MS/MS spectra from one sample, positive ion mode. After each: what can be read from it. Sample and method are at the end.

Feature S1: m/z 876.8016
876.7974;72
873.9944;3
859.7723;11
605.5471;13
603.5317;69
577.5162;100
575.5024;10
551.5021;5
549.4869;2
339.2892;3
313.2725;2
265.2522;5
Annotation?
[M+NH4]+ of TG 52:2, C55H102O6 (rule-based lipid annotation). Eluted at 10.6 min.
Peak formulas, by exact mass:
  876.7974 = C55H106NO6+ (precursor)
  859.7723 = C55H103O6+ loss of NH3
  605.5471 = C39H73O4+
  603.5317 = C39H71O4+
  577.5162 = C37H69O4+
  575.5024 = C37H67O4+
  551.5021 = C35H67O4+
  265.2522 = C18H33O+

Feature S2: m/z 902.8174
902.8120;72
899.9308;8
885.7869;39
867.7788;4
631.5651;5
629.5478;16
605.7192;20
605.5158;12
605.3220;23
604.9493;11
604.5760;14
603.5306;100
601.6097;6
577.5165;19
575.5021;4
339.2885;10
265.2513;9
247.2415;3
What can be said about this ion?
Lipid: TG 54:3 (C57H104O6, [M+NH4]+). Eluted at 10.6 min.
Peak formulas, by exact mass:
  902.8120 = C57H108NO6+ (precursor)
  885.7869 = C57H105O6+ loss of NH3
  631.5651 = C41H75O4+
  629.5478 = C41H73O4+
  605.5158 = C38H69O5+
  603.5306 = C39H71O4+
  577.5165 = C37H69O4+
  575.5021 = C37H67O4+
  339.2885 = C21H39O3+
  265.2513 = C18H33O+

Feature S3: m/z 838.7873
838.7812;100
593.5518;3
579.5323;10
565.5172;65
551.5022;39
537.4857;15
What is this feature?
[M+NH4]+ of TG 49:0, C52H100O6 (rule-based lipid annotation). Eluted at 10.7 min.
Peak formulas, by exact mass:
  838.7812 = C52H104NO6+ (precursor)
  593.5518 = C38H73O4+
  579.5323 = C37H71O4+
  565.5172 = C36H69O4+
  551.5022 = C35H67O4+
  537.4857 = C34H65O4+

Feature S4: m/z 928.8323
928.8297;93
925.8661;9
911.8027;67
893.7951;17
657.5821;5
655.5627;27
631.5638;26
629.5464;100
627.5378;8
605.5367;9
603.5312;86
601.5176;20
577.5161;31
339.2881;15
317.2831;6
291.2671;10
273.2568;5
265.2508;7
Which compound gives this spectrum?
Lipid: TG 56:4 (C59H106O6, [M+NH4]+). Eluted at 10.7 min.
Peak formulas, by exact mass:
  928.8297 = C59H110NO6+ (precursor)
  911.8027 = C59H107O6+ loss of NH3
  893.7951 = C59H105O5+ loss of H2O + NH3
  657.5821 = C43H77O4+
  655.5627 = C43H75O4+
  631.5638 = C41H75O4+
  629.5464 = C41H73O4+
  627.5378 = C41H71O4+
  603.5312 = C39H71O4+
  601.5176 = C39H69O4+
  577.5161 = C37H69O4+
  339.2881 = C21H39O3+
  317.2831 = C22H37O+
  291.2671 = C20H35O+
  273.2568 = C20H33+
  265.2508 = C18H33O+

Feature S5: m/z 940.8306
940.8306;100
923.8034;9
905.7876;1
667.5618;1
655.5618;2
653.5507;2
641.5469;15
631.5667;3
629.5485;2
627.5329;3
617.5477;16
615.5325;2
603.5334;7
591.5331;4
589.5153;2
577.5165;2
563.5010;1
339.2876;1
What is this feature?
[M+NH4]+ of TG 57:5, C60H106O6 (rule-based lipid annotation). Eluted at 10.7 min.
Peak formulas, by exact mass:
  940.8306 = C60H110NO6+ (precursor)
  923.8034 = C60H107O6+ loss of NH3
  667.5618 = C44H75O4+
  655.5618 = C43H75O4+
  653.5507 = C43H73O4+
  641.5469 = C42H73O4+
  631.5667 = C41H75O4+
  629.5485 = C41H73O4+
  627.5329 = C41H71O4+
  617.5477 = C40H73O4+
  615.5325 = C40H71O4+
  603.5334 = C39H71O4+
  591.5331 = C38H71O4+
  589.5153 = C38H69O4+
  577.5165 = C37H69O4+
  563.5010 = C36H67O4+
  339.2876 = C21H39O3+

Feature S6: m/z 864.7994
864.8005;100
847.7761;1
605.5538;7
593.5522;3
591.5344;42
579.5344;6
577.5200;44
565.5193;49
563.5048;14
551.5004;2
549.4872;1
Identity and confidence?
Lipid: TG 51:1 (C54H102O6, [M+NH4]+). Only the total of carbons and double bonds is known. Eluted at 10.7 min.
Peak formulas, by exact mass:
  864.8005 = C54H106NO6+ (precursor)
  605.5538 = C39H73O4+
  593.5522 = C38H73O4+
  591.5344 = C38H71O4+
  579.5344 = C37H71O4+
  577.5200 = C37H69O4+
  565.5193 = C36H69O4+
  563.5048 = C36H67O4+

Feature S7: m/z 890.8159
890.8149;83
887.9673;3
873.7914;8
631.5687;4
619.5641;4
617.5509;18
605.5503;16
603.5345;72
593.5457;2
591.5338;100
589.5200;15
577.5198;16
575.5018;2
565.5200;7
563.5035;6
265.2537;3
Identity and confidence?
Lipid: TG 53:2 (C56H104O6, [M+NH4]+). Eluted at 10.7 min.
Peak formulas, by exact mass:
  890.8149 = C56H108NO6+ (precursor)
  873.7914 = C56H105O6+ loss of NH3
  617.5509 = C40H73O4+
  605.5503 = C39H73O4+
  603.5345 = C39H71O4+
  591.5338 = C38H71O4+
  589.5200 = C38H69O4+
  577.5198 = C37H69O4+
  565.5200 = C36H69O4+
  563.5035 = C36H67O4+

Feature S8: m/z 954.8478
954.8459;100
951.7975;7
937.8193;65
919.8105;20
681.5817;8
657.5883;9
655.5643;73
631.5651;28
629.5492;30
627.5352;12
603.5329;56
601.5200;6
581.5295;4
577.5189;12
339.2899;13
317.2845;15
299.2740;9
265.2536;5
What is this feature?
triacylglycerol; TG 58:5; C61H108O6; [M+NH4]+. Eluted at 10.7 min.
Peak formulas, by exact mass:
  954.8459 = C61H112NO6+ (precursor)
  937.8193 = C61H109O6+ loss of NH3
  919.8105 = C61H107O5+ loss of H2O + NH3
  681.5817 = C45H77O4+
  655.5643 = C43H75O4+
  631.5651 = C41H75O4+
  629.5492 = C41H73O4+
  627.5352 = C41H71O4+
  603.5329 = C39H71O4+
  601.5200 = C39H69O4+
  581.5295 = C40H69O2+
  577.5189 = C37H69O4+
  339.2899 = C21H39O3+
  317.2845 = C22H37O+
  299.2740 = C22H35+
  265.2536 = C18H33O+

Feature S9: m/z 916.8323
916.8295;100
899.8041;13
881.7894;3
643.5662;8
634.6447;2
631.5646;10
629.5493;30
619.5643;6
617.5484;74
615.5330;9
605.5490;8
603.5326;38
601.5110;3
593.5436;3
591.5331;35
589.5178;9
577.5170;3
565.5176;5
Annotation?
Lipid: TG 55:3 (C58H106O6, [M+NH4]+). Eluted at 10.8 min.
Peak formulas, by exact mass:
  916.8295 = C58H110NO6+ (precursor)
  899.8041 = C58H107O6+ loss of NH3
  643.5662 = C42H75O4+
  631.5646 = C41H75O4+
  629.5493 = C41H73O4+
  619.5643 = C40H75O4+
  617.5484 = C40H73O4+
  615.5330 = C40H71O4+
  605.5490 = C39H73O4+
  603.5326 = C39H71O4+
  591.5331 = C38H71O4+
  589.5178 = C38H69O4+
  565.5176 = C36H69O4+

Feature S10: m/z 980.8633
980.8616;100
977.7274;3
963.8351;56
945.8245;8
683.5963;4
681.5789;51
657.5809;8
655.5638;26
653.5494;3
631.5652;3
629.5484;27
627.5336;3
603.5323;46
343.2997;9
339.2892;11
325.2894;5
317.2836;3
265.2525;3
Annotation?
Level 3: TG 60:6 | C63H110O6 | [M+NH4]+. Eluted at 10.8 min.
Peak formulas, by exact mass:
  980.8616 = C63H114NO6+ (precursor)
  963.8351 = C63H111O6+ loss of NH3
  945.8245 = C63H109O5+ loss of H2O + NH3
  683.5963 = C45H79O4+
  681.5789 = C45H77O4+
  657.5809 = C43H77O4+
  655.5638 = C43H75O4+
  653.5494 = C43H73O4+
  631.5652 = C41H75O4+
  629.5484 = C41H73O4+
  627.5336 = C41H71O4+
  603.5323 = C39H71O4+
  343.2997 = C24H39O+
  339.2892 = C21H39O3+
  325.2894 = C24H37+
  317.2836 = C22H37O+
  265.2525 = C18H33O+

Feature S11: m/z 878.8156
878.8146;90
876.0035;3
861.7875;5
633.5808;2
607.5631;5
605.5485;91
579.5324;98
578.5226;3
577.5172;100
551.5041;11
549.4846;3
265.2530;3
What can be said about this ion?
Lipid: TG 52:1 (C55H104O6, [M+NH4]+). Sum composition; the individual chains are not resolved. Eluted at 10.8 min.
Peak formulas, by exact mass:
  878.8146 = C55H108NO6+ (precursor)
  861.7875 = C55H105O6+ loss of NH3
  607.5631 = C39H75O4+
  605.5485 = C39H73O4+
  579.5324 = C37H71O4+
  577.5172 = C37H69O4+
  551.5041 = C35H67O4+

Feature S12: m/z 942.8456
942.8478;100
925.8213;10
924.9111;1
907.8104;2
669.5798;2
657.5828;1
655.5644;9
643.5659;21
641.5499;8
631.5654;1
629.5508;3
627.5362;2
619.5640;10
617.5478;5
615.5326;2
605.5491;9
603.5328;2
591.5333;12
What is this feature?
[M+NH4]+ of TG 57:4, C60H108O6 (rule-based lipid annotation). Eluted at 10.8 min.
Peak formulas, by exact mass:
  942.8478 = C60H112NO6+ (precursor)
  925.8213 = C60H109O6+ loss of NH3
  907.8104 = C60H107O5+ loss of H2O + NH3
  669.5798 = C44H77O4+
  657.5828 = C43H77O4+
  655.5644 = C43H75O4+
  643.5659 = C42H75O4+
  641.5499 = C42H73O4+
  631.5654 = C41H75O4+
  629.5508 = C41H73O4+
  627.5362 = C41H71O4+
  619.5640 = C40H75O4+
  617.5478 = C40H73O4+
  615.5326 = C40H71O4+
  605.5491 = C39H73O4+
  603.5328 = C39H71O4+
  591.5333 = C38H71O4+

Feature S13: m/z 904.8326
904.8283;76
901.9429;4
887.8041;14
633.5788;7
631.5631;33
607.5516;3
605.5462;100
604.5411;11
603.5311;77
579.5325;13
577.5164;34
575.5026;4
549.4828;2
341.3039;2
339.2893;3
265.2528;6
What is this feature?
Level 3: TG 54:2 | C57H106O6 | [M+NH4]+. Eluted at 10.8 min.
Peak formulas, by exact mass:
  904.8283 = C57H110NO6+ (precursor)
  887.8041 = C57H107O6+ loss of NH3
  633.5788 = C41H77O4+
  631.5631 = C41H75O4+
  605.5462 = C39H73O4+
  604.5411 = C39H72O4+•
  603.5311 = C39H71O4+
  579.5325 = C37H71O4+
  577.5164 = C37H69O4+
  265.2528 = C18H33O+

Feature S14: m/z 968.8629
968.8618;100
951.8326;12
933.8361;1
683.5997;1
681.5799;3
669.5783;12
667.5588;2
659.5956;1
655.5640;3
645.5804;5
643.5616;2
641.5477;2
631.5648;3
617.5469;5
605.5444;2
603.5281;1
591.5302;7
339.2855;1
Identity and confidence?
Level 3: TG 59:5 | C62H110O6 | [M+NH4]+. Eluted at 10.9 min.
Peak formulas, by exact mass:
  968.8618 = C62H114NO6+ (precursor)
  951.8326 = C62H111O6+ loss of NH3
  683.5997 = C45H79O4+
  681.5799 = C45H77O4+
  669.5783 = C44H77O4+
  659.5956 = C43H79O4+
  655.5640 = C43H75O4+
  645.5804 = C42H77O4+
  643.5616 = C42H75O4+
  641.5477 = C42H73O4+
  631.5648 = C41H75O4+
  617.5469 = C40H73O4+

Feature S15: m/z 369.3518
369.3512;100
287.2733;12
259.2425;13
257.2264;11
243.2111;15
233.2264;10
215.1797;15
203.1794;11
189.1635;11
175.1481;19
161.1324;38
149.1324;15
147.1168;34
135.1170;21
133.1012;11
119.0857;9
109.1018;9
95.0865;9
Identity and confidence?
Ion formula C27H45+; adduct and structure open. Class: Steroids and steroid derivatives. Estimated probability 1.00. Eluted at 10.9 min.
Peak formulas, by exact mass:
  369.3512 = C27H45+ (precursor)
  287.2733 = C21H35+ loss of C6H10
  259.2425 = C19H31+
  257.2264 = C19H29+
  243.2111 = C18H27+
  233.2264 = C17H29+
  215.1797 = C16H23+
  203.1794 = C15H23+
  189.1635 = C14H21+
  175.1481 = C13H19+
  161.1324 = C12H17+
  149.1324 = C11H17+
  147.1168 = C11H15+
  135.1170 = C10H15+
  133.1012 = C10H13+
  119.0857 = C9H11+
  109.1018 = C8H13+
  95.0865 = C7H11+

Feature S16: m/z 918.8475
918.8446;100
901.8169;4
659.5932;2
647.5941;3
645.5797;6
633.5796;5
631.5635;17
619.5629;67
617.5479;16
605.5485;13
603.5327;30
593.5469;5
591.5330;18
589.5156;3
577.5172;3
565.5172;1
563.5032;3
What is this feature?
Lipid: TG 55:2 (C58H108O6, [M+NH4]+). Eluted at 10.9 min.
Peak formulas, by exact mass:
  918.8446 = C58H112NO6+ (precursor)
  901.8169 = C58H109O6+ loss of NH3
  647.5941 = C42H79O4+
  645.5797 = C42H77O4+
  633.5796 = C41H77O4+
  631.5635 = C41H75O4+
  619.5629 = C40H75O4+
  617.5479 = C40H73O4+
  605.5485 = C39H73O4+
  603.5327 = C39H71O4+
  593.5469 = C38H73O4+
  591.5330 = C38H71O4+
  589.5156 = C38H69O4+
  563.5032 = C36H67O4+

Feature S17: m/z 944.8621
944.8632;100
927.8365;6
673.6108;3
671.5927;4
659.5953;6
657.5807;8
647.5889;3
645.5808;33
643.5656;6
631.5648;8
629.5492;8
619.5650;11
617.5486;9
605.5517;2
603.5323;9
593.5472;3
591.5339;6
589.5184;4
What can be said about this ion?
Level 3: TG 57:3 | C60H110O6 | [M+NH4]+. Eluted at 11.0 min.
Peak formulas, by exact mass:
  944.8632 = C60H114NO6+ (precursor)
  927.8365 = C60H111O6+ loss of NH3
  673.6108 = C44H81O4+
  671.5927 = C44H79O4+
  659.5953 = C43H79O4+
  657.5807 = C43H77O4+
  645.5808 = C42H77O4+
  643.5656 = C42H75O4+
  631.5648 = C41H75O4+
  629.5492 = C41H73O4+
  619.5650 = C40H75O4+
  617.5486 = C40H73O4+
  605.5517 = C39H73O4+
  603.5323 = C39H71O4+
  593.5472 = C38H73O4+
  591.5339 = C38H71O4+
  589.5184 = C38H69O4+

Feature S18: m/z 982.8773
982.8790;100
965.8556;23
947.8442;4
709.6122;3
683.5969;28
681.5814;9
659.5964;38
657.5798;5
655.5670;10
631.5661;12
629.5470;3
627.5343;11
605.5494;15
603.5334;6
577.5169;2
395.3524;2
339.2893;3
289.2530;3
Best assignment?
triacylglycerol; TG 60:5; C63H112O6; [M+NH4]+. Eluted at 11.0 min.
Peak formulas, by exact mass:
  982.8790 = C63H116NO6+ (precursor)
  965.8556 = C63H113O6+ loss of NH3
  947.8442 = C63H111O5+ loss of H2O + NH3
  709.6122 = C47H81O4+
  683.5969 = C45H79O4+
  681.5814 = C45H77O4+
  659.5964 = C43H79O4+
  657.5798 = C43H77O4+
  655.5670 = C43H75O4+
  631.5661 = C41H75O4+
  629.5470 = C41H73O4+
  627.5343 = C41H71O4+
  605.5494 = C39H73O4+
  603.5334 = C39H71O4+
  577.5169 = C37H69O4+
  395.3524 = C25H47O3+
  339.2893 = C21H39O3+
  289.2530 = C20H33O+

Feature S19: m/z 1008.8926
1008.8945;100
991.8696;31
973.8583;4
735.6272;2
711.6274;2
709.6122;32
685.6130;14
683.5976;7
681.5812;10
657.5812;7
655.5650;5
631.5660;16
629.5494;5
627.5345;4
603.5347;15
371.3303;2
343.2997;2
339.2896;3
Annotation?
Lipid: TG 62:6 (C65H114O6, [M+NH4]+). Eluted at 11.0 min.
Peak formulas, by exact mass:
  1008.8945 = C65H118NO6+ (precursor)
  991.8696 = C65H115O6+ loss of NH3
  973.8583 = C65H113O5+ loss of H2O + NH3
  735.6272 = C49H83O4+
  711.6274 = C47H83O4+
  709.6122 = C47H81O4+
  685.6130 = C45H81O4+
  683.5976 = C45H79O4+
  681.5812 = C45H77O4+
  657.5812 = C43H77O4+
  655.5650 = C43H75O4+
  631.5660 = C41H75O4+
  629.5494 = C41H73O4+
  627.5345 = C41H71O4+
  603.5347 = C39H71O4+
  371.3303 = C26H43O+
  343.2997 = C24H39O+
  339.2896 = C21H39O3+

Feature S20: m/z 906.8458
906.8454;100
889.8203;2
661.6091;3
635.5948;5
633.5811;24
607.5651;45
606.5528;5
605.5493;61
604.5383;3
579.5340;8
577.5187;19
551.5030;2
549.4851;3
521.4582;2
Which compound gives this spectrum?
Level 3: TG 54:1 | C57H108O6 | [M+NH4]+. Eluted at 11.1 min.
Peak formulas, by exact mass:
  906.8454 = C57H112NO6+ (precursor)
  661.6091 = C43H81O4+
  635.5948 = C41H79O4+
  633.5811 = C41H77O4+
  607.5651 = C39H75O4+
  605.5493 = C39H73O4+
  579.5340 = C37H71O4+
  577.5187 = C37H69O4+
  549.4851 = C35H65O4+

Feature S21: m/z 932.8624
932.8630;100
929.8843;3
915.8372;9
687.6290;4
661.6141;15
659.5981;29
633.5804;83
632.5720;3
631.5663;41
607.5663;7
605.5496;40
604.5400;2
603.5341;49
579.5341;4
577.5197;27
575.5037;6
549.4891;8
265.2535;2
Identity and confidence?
[M+NH4]+ of TG 56:2, C59H110O6 (rule-based lipid annotation). Eluted at 11.1 min.
Peak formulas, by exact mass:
  932.8630 = C59H114NO6+ (precursor)
  915.8372 = C59H111O6+ loss of NH3
  687.6290 = C45H83O4+
  661.6141 = C43H81O4+
  659.5981 = C43H79O4+
  633.5804 = C41H77O4+
  631.5663 = C41H75O4+
  607.5663 = C39H75O4+
  605.5496 = C39H73O4+
  603.5341 = C39H71O4+
  579.5341 = C37H71O4+
  577.5197 = C37H69O4+
  575.5037 = C37H67O4+
  549.4891 = C35H65O4+

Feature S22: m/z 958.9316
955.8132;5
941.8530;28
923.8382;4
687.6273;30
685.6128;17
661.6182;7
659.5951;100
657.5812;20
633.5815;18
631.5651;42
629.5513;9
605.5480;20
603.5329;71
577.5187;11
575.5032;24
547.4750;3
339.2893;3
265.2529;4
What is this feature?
No annotation. Eluted at 11.1 min.

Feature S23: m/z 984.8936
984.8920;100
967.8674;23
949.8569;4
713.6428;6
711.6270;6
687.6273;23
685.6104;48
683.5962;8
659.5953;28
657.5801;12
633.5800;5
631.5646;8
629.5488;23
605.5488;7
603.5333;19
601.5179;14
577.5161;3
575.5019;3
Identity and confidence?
Lipid: TG 60:4 (C63H114O6, [M+NH4]+). Eluted at 11.1 min.
Peak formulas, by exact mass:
  984.8920 = C63H118NO6+ (precursor)
  967.8674 = C63H115O6+ loss of NH3
  949.8569 = C63H113O5+ loss of H2O + NH3
  713.6428 = C47H85O4+
  711.6270 = C47H83O4+
  687.6273 = C45H83O4+
  685.6104 = C45H81O4+
  683.5962 = C45H79O4+
  659.5953 = C43H79O4+
  657.5801 = C43H77O4+
  633.5800 = C41H77O4+
  631.5646 = C41H75O4+
  629.5488 = C41H73O4+
  605.5488 = C39H73O4+
  603.5333 = C39H71O4+
  601.5179 = C39H69O4+
  577.5161 = C37H69O4+
  575.5019 = C37H67O4+

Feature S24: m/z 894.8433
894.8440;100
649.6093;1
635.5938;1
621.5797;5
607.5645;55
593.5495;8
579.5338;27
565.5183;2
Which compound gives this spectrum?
[M+NH4]+ of TG 53:0, C56H108O6 (rule-based lipid annotation). Eluted at 11.1 min.
Peak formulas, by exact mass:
  894.8440 = C56H112NO6+ (precursor)
  621.5797 = C40H77O4+
  607.5645 = C39H75O4+
  593.5495 = C38H73O4+
  579.5338 = C37H71O4+

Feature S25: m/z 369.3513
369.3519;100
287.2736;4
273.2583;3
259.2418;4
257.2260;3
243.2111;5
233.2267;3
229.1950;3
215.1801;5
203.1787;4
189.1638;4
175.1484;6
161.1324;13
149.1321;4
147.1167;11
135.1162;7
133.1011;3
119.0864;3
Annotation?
Ion formula C27H45+; adduct and structure open. Class: Steroids and steroid derivatives. May be an in-source fragment. Estimated probability 1.00. Eluted at 11.3 min.
Peak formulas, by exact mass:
  369.3519 = C27H45+ (precursor)
  287.2736 = C21H35+ loss of C6H10
  273.2583 = C20H33+ loss of C7H12
  259.2418 = C19H31+
  257.2260 = C19H29+
  243.2111 = C18H27+
  233.2267 = C17H29+
  229.1950 = C17H25+
  215.1801 = C16H23+
  203.1787 = C15H23+
  189.1638 = C14H21+
  175.1484 = C13H19+
  161.1324 = C12H17+
  149.1321 = C11H17+
  147.1167 = C11H15+
  135.1162 = C10H15+
  133.1011 = C10H13+
  119.0864 = C9H11+

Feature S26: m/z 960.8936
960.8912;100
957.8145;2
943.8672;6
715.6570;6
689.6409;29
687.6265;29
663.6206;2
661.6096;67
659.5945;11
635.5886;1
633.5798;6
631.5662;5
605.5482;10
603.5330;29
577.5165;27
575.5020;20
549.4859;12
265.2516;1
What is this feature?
Lipid: TG 58:2 (C61H114O6, [M+NH4]+). Eluted at 11.3 min.
Peak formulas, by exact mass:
  960.8912 = C61H118NO6+ (precursor)
  943.8672 = C61H115O6+ loss of NH3
  715.6570 = C47H87O4+
  689.6409 = C45H85O4+
  687.6265 = C45H83O4+
  661.6096 = C43H81O4+
  659.5945 = C43H79O4+
  633.5798 = C41H77O4+
  631.5662 = C41H75O4+
  605.5482 = C39H73O4+
  603.5330 = C39H71O4+
  577.5165 = C37H69O4+
  575.5020 = C37H67O4+
  549.4859 = C35H65O4+

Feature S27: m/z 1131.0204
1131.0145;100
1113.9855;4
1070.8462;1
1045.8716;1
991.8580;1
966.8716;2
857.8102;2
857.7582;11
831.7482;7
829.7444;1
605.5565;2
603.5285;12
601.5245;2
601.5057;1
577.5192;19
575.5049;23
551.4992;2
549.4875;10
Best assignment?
No annotation. Eluted at 11.3 min.

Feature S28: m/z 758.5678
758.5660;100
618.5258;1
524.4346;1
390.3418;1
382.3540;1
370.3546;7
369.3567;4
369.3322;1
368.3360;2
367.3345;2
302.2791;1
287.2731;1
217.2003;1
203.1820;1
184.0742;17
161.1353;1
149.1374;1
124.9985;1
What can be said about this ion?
Level 3: PC 34:2 | C42H80NO8P | [M+H]+. Eluted at 11.3 min.
Peak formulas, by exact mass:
  758.5660 = C42H81NO8P+ (precursor)
  367.3345 = C27H43+
  287.2731 = C21H35+
  184.0742 = C5H15NO4P+

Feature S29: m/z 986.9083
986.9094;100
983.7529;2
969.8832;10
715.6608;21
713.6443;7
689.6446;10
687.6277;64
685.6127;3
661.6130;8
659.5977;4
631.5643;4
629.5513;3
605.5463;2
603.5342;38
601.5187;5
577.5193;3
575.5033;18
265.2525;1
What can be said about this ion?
[M+NH4]+ of TG 60:3, C63H116O6 (rule-based lipid annotation). Eluted at 11.3 min.
Peak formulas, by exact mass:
  986.9094 = C63H120NO6+ (precursor)
  969.8832 = C63H117O6+ loss of NH3
  715.6608 = C47H87O4+
  713.6443 = C47H85O4+
  689.6446 = C45H85O4+
  687.6277 = C45H83O4+
  661.6130 = C43H81O4+
  659.5977 = C43H79O4+
  631.5643 = C41H75O4+
  629.5513 = C41H73O4+
  603.5342 = C39H71O4+
  601.5187 = C39H69O4+
  577.5193 = C37H69O4+
  575.5033 = C37H67O4+

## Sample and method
Sample origin: Homo sapiens
Sample: dose: 200 uM; medium: delipidated serum DMEM; time: 24 hours; material: cells; method: positive mode QTOF; treatment: BSA-oleic acid; strain: HuH-7_Lok; genotype: TM6SF2 E167K overexpression
Data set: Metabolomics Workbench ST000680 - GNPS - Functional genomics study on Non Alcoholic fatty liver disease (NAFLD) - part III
Tags: Metabolomics Workbench, ST000680, MS analysis
Accession: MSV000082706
